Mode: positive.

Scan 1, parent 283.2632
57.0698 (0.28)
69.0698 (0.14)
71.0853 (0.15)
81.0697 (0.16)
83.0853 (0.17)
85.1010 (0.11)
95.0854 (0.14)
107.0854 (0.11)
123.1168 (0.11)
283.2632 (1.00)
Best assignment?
Ion formula C18H35O2+; adduct and structure open. Elutes at 704 s.
Assigned peaks: 57.0698 = C4H9+; 69.0698 = C5H9+; 71.0853 = C5H11+; 81.0697 = C6H9+; 83.0853 = C6H11+; 85.1010 = C6H13+; 95.0854 = C7H11+; 107.0854 = C8H11+; 123.1168 = C9H15+; 283.2632 = precursor
Candidates for C18H36O3 [M+H-H2O]+, with the chance of each: 2-Hydroxyethyl palmitate, CCCCCCCCCCCCCCCC(=O)OCCO, p=27%; none of these, p=73%

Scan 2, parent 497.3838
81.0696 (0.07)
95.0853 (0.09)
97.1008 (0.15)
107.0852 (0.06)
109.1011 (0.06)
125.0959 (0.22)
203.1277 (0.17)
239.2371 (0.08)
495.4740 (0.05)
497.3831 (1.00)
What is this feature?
Ion formula probably C29H53O6+. Elutes at 752 s.
Assigned peaks: 81.0696 = C6H9+; 95.0853 = C7H11+; 97.1008 = C7H13+; 107.0852 = C8H11+; 109.1011 = C8H13+; 125.0959 = C8H13O+; 203.1277 = C10H19O4+; 239.2371 = C16H31O+; 497.3831 = precursor

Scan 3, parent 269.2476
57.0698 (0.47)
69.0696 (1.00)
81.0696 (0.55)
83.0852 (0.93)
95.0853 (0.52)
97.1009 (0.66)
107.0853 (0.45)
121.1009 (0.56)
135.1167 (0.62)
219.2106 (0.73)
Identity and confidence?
Ion formula C17H33O2+; adduct and structure open. Class: Fatty Acyls. Elutes at 723 s.
Assigned peaks: 57.0698 = C4H9+; 69.0696 = C5H9+; 81.0696 = C6H9+; 83.0852 = C6H11+; 95.0853 = C7H11+; 97.1009 = C7H13+; 107.0853 = C8H11+; 121.1009 = C9H13+; 135.1167 = C10H15+; 219.2106 = C16H27+ (loss of CH6O2)
Candidates for C17H34O3 [M+H-H2O]+, with the chance of each: methyl 7-hydroxyhexadecanoate, CCCCCCCCCC(O)CCCCCC(=O)OC, p=7%; methyl 10-hydroxyhexadecanoate, CCCCCCC(O)CCCCCCCCC(=O)OC, p=7%; methyl 8-hydroxyhexadecanoate, CCCCCCCCC(O)CCCCCCC(=O)OC, p=6%; methyl 6-hydroxyhexadecanoate, CCCCCCCCCCC(O)CCCCC(=O)OC, p=5%; methyl 9-hydroxyhexadecanoate, CCCCCCCC(O)CCCCCCCC(=O)OC, p=3%; none of these, p=72%

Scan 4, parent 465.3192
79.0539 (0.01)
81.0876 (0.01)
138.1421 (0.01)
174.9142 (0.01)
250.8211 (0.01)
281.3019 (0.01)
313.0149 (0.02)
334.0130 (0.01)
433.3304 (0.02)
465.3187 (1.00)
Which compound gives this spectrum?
No annotation. Elutes at 703 s.

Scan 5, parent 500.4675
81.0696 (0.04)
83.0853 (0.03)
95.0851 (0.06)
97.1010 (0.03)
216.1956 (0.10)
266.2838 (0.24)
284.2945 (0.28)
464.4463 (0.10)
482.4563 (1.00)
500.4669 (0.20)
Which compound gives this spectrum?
Ion formula C30H62NO4+; adduct and structure open. Class: Sphingolipids. Elutes at 766 s.
Assigned peaks: 81.0696 = C6H9+; 95.0851 = C7H11+; 216.1956 = C12H26NO2+; 266.2838 = C18H36N+; 284.2945 = C18H38NO+; 464.4463 = C30H58NO2+ (loss of 2 H2O); 482.4563 = C30H60NO3+ (loss of H2O); 500.4669 = precursor

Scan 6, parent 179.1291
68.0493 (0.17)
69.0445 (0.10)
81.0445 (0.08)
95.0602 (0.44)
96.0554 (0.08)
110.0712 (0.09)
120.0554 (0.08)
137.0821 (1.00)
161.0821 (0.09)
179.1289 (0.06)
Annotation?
Ion formula C9H15N4+; adduct and structure open. Elutes at 774 s.
Assigned peaks: 68.0493 = C4H6N+; 69.0445 = C3H5N2+; 81.0445 = C4H5N2+ (loss of C5H10N2); 95.0602 = C5H7N2+ (loss of C4H8N2); 96.0554 = C4H6N3+ (loss of C5H9N); 110.0712 = C5H8N3+ (loss of C4H7N); 120.0554 = C6H6N3+ (loss of C3H9N); 137.0821 = C6H9N4+ (loss of C3H6); 179.1289 = precursor

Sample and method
Acquired on: Orbitrap Fusion Lumos
Preparation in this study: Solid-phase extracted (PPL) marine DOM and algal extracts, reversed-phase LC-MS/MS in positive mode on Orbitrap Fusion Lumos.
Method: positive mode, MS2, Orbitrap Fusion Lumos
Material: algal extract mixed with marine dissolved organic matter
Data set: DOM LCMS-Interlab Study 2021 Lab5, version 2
